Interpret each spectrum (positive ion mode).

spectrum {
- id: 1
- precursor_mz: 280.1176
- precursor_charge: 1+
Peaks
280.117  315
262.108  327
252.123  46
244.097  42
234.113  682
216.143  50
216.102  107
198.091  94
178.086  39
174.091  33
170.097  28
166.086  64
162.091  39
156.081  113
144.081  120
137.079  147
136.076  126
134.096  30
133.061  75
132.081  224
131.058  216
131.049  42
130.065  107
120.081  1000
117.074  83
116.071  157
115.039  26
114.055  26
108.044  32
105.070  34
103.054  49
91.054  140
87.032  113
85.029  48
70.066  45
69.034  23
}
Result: Ion formula C14H18NO5+; adduct and structure open. Likely class: Carboxylic acids and derivatives. Confidence 0.99. tR 0.5 min.
Chance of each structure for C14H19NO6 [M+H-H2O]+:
- O=C(O)C(Cc1ccccc1)NCC(=O)C(O)C(O)CO (27%)
- O=C(O)C(Cc1ccccc1)NCC1(O)OCC(O)C1O (11%)
- other (62%)

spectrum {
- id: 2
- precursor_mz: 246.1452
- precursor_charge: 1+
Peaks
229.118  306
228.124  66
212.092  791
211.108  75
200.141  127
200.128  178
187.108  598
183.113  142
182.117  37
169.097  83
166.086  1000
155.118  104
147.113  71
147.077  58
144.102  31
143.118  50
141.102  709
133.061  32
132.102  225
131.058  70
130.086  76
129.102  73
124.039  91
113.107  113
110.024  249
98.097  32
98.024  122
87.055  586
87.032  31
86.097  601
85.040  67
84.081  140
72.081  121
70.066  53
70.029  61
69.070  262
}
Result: Fragment formulas: 187.108 C8H15N2O3+, 166.086 C9H12NO2+, 141.102 C7H13N2O+, 86.097 C5H12N+. Level 3: related to the [M+H]+ ion of aspartylleucine, CC(C)CC(NC(=O)C(N)CC(=O)O)C(=O)O, with +HN -O (-0.9840 Da). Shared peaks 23, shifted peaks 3. So [M+H]+ of C10H19N3O4. The link is tentative. tR 0.5 min.

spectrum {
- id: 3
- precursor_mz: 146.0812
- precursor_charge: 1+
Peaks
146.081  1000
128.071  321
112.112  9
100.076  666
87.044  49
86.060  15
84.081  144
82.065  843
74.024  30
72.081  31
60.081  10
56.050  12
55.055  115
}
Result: Main product ions: 100.076 C5H10NO+, 82.065 C5H8N+. C6H12NO3+; most likely C6H11NO3 as [M+H]+. No structure assigned. Likely class: Carboxylic acids and derivatives. Confidence 0.88. tR 0.3 min.
Chance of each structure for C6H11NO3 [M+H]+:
- 3-hydroxy-2-(prop-1-enylamino)propanoic acid, CC=CNC(CO)C(=O)O (44%)
- other (56%)

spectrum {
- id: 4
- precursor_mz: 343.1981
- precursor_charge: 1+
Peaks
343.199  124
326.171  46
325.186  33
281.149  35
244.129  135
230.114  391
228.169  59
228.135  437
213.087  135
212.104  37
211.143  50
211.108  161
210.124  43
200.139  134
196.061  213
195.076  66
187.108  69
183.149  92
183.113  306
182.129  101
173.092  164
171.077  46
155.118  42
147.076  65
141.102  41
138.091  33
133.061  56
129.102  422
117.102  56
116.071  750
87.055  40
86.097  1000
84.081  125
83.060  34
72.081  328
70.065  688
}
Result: Assigned ions: 228.135 C10H18N3O3+, 116.071 C5H10NO2+, 86.097 C5H12N+, 70.065 C4H8N+. C15H27N4O5+; most likely C15H26N4O5 as [M+H]+. No structure assigned. Confidence 0.93. tR 0.5 min.
Chance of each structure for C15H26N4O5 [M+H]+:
- Leu-Asn-Pro, CC(C)CC(N)C(=O)NC(CC(N)=O)C(=O)N1CCCC1C(=O)O (53%)
- Ile-Asn-Pro, CCC(C)C(N)C(=O)NC(CC(N)=O)C(=O)N1CCCC1C(=O)O (8%)
- other (39%)

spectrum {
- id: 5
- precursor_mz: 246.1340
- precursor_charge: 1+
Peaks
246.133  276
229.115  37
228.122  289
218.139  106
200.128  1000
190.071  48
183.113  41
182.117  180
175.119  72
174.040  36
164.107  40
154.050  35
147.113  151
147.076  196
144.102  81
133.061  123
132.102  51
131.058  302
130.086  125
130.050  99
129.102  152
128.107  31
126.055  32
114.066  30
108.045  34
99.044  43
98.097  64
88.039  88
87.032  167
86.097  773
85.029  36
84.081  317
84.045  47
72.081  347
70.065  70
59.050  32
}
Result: Fragment formulas: 200.128 C10H18NO3+, 86.097 C5H12N+, 84.081 C5H10N+, 72.081 C4H10N+. Ion formula C11H20NO5+; adduct and structure open. Likely class: Carboxylic acids and derivatives. Confidence 0.95. tR 0.4 min.

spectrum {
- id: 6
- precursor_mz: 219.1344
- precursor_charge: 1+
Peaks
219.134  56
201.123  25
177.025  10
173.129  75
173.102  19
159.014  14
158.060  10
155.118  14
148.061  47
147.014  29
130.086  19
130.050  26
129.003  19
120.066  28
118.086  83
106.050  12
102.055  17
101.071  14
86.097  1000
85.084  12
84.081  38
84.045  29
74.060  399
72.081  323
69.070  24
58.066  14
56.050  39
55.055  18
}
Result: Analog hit: Thr-Ile | CCC(C)C(NC(=O)C(N)C(C)O)C(=O)O | [M+H]+ | delta -14.0157 | -CH2. (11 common, 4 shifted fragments) So [M+H]+ of C9H18N2O4. Likely change: one CH2 fewer (demethylated form or lower homolog). Treat the relationship as a lead only. tR 0.4 min.

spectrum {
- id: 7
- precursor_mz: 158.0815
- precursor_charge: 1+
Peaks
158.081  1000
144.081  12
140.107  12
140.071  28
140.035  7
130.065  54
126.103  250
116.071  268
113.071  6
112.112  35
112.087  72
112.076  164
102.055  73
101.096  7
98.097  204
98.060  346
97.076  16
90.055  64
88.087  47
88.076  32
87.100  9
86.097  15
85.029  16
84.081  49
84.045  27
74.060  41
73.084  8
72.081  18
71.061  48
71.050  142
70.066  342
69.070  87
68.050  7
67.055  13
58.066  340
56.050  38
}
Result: Ion formula C7H12NO3+; adduct and structure open. Confidence 1.00. tR 0.5 min.

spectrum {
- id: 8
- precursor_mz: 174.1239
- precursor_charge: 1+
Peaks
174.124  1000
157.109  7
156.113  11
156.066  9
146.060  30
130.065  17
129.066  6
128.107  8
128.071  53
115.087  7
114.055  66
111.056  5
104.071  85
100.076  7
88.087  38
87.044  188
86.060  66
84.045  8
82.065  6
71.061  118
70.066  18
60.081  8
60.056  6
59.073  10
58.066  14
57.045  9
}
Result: C7H16N3O2+; most likely C7H15N3O2 as [M+H]+. No structure assigned. Confidence 0.88. tR 0.4 min.
Chance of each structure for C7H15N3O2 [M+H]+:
- 4-[[amino(dimethylamino)methylidene]amino]butanoic acid, CN(C)C(N)=NCCCC(=O)O (13%)
- other (87%)

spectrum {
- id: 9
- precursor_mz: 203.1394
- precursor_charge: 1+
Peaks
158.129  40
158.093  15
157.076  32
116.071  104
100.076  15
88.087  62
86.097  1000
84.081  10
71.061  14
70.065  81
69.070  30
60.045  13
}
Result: C9H19N2O3+; most likely C9H18N2O3 as [M+H]+. No structure assigned. Likely class: Carboxylic acids and derivatives. Confidence 0.96. tR 0.4 min.
Chance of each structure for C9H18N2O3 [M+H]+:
- Ala-Ile, CCC(C)C(NC(=O)C(C)N)C(=O)O (23%)
- Ala-Leu, CC(C)CC(NC(=O)C(C)N)C(=O)O (4%)
- other (73%)

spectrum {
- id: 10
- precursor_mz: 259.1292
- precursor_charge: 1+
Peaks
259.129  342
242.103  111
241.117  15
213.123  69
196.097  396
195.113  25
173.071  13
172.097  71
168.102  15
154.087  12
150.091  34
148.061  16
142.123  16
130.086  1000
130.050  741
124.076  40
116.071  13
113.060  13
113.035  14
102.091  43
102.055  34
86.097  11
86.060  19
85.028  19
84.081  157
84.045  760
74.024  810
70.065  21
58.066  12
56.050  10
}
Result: Level 3: related to the [M+H]+ ion of Glutamylglycine, NC(CCC(=O)NCC(=O)O)C(=O)O, with +C4H6 (+54.0470 Da). (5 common, 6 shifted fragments) Ion C11H19N2O5+, neutral C11H18N2O5. The scaffold is a hypothesis. tR 0.4 min.

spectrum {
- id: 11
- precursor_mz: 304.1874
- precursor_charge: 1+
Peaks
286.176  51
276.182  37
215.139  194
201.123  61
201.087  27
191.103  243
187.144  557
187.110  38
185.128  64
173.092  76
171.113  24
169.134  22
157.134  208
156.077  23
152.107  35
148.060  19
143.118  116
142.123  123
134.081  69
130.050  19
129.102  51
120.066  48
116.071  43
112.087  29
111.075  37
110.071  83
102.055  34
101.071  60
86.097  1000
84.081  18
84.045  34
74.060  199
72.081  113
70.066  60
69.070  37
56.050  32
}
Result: C13H26N3O5+; most likely C13H25N3O5 as [M+H]+. No structure assigned. Likely class: Polypeptides. Confidence 0.98. tR 0.6 min.
Chance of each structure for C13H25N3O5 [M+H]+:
- Ile-Thr-Ala, CCC(C)C(N)C(=O)NC(C(=O)NC(C)C(=O)O)C(C)O (45%)
- Leu-Thr-Ala, CC(C)CC(N)C(=O)NC(C(=O)NC(C)C(=O)O)C(C)O (6%)
- other (49%)

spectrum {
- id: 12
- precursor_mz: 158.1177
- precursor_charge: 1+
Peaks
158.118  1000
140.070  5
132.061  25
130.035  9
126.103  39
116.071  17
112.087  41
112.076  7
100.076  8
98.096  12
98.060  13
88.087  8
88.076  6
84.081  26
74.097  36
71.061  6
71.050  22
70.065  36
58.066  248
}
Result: Main product ions: 84.081 C5H10N+, 74.097 C4H12N+, 70.065 C4H8N+, 58.066 C3H8N+. Ion formula C8H16NO2+; adduct and structure open. Confidence 0.98. tR 0.3 min.

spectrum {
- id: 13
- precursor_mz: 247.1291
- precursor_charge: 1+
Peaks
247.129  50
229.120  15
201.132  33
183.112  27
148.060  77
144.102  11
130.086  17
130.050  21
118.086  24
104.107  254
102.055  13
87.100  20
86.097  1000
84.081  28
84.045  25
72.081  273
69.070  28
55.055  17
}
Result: C10H19N2O5+; most likely C10H18N2O5 as [M+H]+. No structure assigned. Likely class: Carboxylic acids and derivatives. Confidence 0.95. tR 0.4 min.
Chance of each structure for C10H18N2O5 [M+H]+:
- Ile-Asp, CCC(C)C(N)C(=O)NC(CC(=O)O)C(=O)O (14%)
- Leu-Asp, CC(C)CC(N)C(=O)NC(CC(=O)O)C(=O)O (12%)
- Asp-Ile, CCC(C)C(NC(=O)C(N)CC(=O)O)C(=O)O (3%)
- other (71%)

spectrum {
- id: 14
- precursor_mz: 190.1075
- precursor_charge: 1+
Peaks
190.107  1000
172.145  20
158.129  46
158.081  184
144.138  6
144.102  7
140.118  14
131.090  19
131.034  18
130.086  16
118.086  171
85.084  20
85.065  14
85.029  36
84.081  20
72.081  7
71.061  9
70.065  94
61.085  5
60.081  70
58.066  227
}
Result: Fragment formulas: 158.081 C7H12NO3+, 118.086 C5H12NO2+, 58.066 C3H8N+. Ion formula C8H16NO4+; adduct and structure open. Confidence 0.98. tR 0.3 min.

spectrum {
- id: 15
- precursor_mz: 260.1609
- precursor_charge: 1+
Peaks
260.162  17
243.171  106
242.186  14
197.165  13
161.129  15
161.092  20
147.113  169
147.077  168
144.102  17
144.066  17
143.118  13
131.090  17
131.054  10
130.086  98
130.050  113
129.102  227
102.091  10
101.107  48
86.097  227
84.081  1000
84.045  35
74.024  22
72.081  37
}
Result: Main product ions: 129.102 C6H13N2O+, 86.097 C5H12N+, 84.081 C5H10N+. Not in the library, but it fragments like Lysylvaline (CC(C)C(NC(=O)C(N)CCCCN)C(=O)O) offset by +13.9793 = +O -H2. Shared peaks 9, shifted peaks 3. So [M+H]+ of C11H21N3O4. The link is tentative. tR 0.4 min.

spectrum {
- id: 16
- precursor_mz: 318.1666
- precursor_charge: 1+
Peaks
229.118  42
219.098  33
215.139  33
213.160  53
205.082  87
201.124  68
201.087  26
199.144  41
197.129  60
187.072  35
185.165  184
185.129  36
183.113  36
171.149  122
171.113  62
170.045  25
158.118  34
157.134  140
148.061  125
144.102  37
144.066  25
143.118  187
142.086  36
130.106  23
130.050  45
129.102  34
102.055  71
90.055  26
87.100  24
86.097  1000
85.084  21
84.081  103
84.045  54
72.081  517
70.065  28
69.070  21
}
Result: Main product ions: 185.165 C10H21N2O+, 143.118 C7H15N2O+, 86.097 C5H12N+, 72.081 C4H10N+. C13H24N3O6+; most likely C13H23N3O6 as [M+H]+. No structure assigned. Confidence 0.97. tR 0.5 min.
Chance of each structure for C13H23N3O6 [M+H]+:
- Ala-Val-Glu, CC(N)C(=O)NC(C(=O)NC(CCC(=O)O)C(=O)O)C(C)C (9%)
- Val-Ala-Glu, CC(NC(=O)C(N)C(C)C)C(=O)NC(CCC(=O)O)C(=O)O (7%)
- Gly-Ile-Glu, CCC(C)C(NC(=O)CN)C(=O)NC(CCC(=O)O)C(=O)O (3%)
- other (81%)

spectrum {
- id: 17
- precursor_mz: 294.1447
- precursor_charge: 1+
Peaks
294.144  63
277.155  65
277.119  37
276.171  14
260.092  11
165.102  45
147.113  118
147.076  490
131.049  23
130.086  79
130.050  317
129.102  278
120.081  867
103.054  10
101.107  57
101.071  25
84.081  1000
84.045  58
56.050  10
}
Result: C14H19N3O4, [M+H]+: Phe-Gln or an isomer (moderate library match). NC(=O)CCC(NC(=O)C(N)Cc1ccccc1)C(=O)O. Class: Organic acids and derivatives / Carboxylic acids and derivatives. tR 0.5 min.

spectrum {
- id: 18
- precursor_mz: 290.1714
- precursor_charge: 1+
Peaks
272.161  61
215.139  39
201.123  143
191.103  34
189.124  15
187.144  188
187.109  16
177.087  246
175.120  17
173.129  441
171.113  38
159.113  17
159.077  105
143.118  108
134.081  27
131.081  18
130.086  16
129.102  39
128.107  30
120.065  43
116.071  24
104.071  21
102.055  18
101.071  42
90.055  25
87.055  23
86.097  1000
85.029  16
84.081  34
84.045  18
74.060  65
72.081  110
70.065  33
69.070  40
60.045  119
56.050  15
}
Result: C12H24N3O5+; most likely C12H23N3O5 as [M+H]+. No structure assigned. Likely class: Polypeptides. Confidence 0.97. tR 0.6 min.
Chance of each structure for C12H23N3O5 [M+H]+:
- Ile-Ser-Ala, CCC(C)C(N)C(=O)NC(CO)C(=O)NC(C)C(=O)O (46%)
- Leu-Ser-Ala, CC(C)CC(N)C(=O)NC(CO)C(=O)NC(C)C(=O)O (9%)
- other (45%)

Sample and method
Source given for the study: environmental samples
Acquired on: Q Exactive
Preparation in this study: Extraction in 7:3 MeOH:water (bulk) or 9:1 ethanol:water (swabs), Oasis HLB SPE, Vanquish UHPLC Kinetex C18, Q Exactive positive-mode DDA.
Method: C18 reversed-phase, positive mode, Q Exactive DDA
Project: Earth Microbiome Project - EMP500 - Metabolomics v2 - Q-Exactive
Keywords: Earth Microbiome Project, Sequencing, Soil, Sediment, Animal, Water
